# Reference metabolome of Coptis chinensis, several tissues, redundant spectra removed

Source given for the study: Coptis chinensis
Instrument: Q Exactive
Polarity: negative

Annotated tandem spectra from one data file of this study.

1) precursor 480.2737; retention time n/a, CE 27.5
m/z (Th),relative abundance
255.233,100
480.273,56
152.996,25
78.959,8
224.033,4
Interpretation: C22H43NO8P-; most likely C22H44NO8P as [M-H]-. No structure assigned. Class: Glycerophospholipids.
Peaks:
  78.959 O3P-
  152.996 C3H6O5P-
  255.233 C16H31O2-
  480.273 C22H43NO8P- (precursor)
Possible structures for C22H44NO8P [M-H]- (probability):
  CCCCCCCCCCCCCCCC(=O)OCC(O)COP(=O)(O)OCCNC=O (in silico) 0.10
  CCCCCCCCCCCCCCCC(=O)OCC(COP(=O)(O)OCCN)OC=O (in silico) 0.07
  not listed 0.83

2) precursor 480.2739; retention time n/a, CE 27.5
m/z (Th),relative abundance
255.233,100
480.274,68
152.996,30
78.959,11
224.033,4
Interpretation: C22H43NO8P-; most likely C22H44NO8P as [M-H]-. No structure assigned. Class: Glycerophospholipids.
Peaks:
  78.959 O3P-
  152.996 C3H6O5P-
  255.233 C16H31O2-
  480.274 C22H43NO8P- (precursor)
Possible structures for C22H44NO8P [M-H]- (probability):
  CCCCCCCCCCCCCCCC(=O)OCC(O)COP(=O)(O)OCCNC=O (in silico) 0.10
  CCCCCCCCCCCCCCCC(=O)OCC(COP(=O)(O)OCCN)OC=O (in silico) 0.07
  not listed 0.83

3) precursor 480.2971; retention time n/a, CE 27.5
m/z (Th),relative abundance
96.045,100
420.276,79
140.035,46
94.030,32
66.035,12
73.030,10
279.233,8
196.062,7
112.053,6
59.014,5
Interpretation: Ion formula probably C26H42NO7-.
Peaks:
  59.014 C2H3O2-
  66.035 C4H4N-
  73.030 C3H5O2-
  94.030 C5H4NO-
  96.045 C5H6NO-
  140.035 C6H6NO3-
  196.062 C9H10NO4-
  279.233 C18H31O2-
  420.276 C24H38NO5- (loss of C2H4O2)

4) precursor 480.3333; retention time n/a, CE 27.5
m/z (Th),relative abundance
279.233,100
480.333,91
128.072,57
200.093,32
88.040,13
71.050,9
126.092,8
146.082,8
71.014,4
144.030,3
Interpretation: Ion formula probably C27H46NO6-.
Peaks:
  71.050 C4H7O-
  88.040 C3H6NO2-
  126.092 C7H12NO-
  128.072 C6H10NO2-
  146.082 C6H12NO3-
  200.093 C9H14NO4-
  279.233 C18H31O2-
  480.333 C27H46NO6- (precursor)

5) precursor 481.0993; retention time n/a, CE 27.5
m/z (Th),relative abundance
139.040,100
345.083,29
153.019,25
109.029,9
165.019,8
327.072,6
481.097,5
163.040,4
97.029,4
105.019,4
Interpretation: C21H21O13-; most likely C21H22O13 as [M-H]-. No structure assigned. Class: Tannins.
Peaks:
  109.029 C6H5O2-
  139.040 C7H7O3-
  153.019 C7H5O4-
  165.019 C8H5O4-
  327.072 C14H15O9-
  345.083 C14H17O10-
  481.097 C21H21O13- (precursor)
